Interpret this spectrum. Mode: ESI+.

{"spectrumId": "S1", "z": "1+", "selectedIonMz": 295.1541, "mz_array": [95.049, 107.086, 125.096, 153.091, 155.107, 175.112, 177.091, 191.106, 193.086, 203.106, 217.122, 221.117, 231.138, 235.133, 237.112, 249.148, 277.144, 295.154], "intensity_array": [0.61, 0.90, 0.51, 0.67, 0.63, 0.53, 0.70, 0.50, 0.49, 0.69, 0.62, 0.61, 0.55, 1.00, 0.86, 1.00, 0.76, 0.74], "annotation": ["C6H7O+", "C8H11+", "C8H13O+", "C9H13O2+", "C9H15O2+", "C12H15O+", "C11H13O2+", "C12H15O2+", "C11H13O3+", "C13H15O2+", "C14H17O2+", "C13H17O3+", "C15H19O2+", "C14H19O3+", "C13H17O4+", "C15H21O3+", "C16H21O4+", "C16H23O5+ (precursor)"]}
Ion formula C16H23O5+; adduct and structure open. It comes off at 7.2 min.

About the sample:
Source given for the study: Ocean Environmental Samples
Mass spectrometer: Q Exactive
Study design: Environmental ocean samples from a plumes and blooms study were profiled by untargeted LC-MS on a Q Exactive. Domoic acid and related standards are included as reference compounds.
Method: Q Exactive LC-MS
Dataset: 220420 PlumesBlooms EnvMetabOrbi
Repository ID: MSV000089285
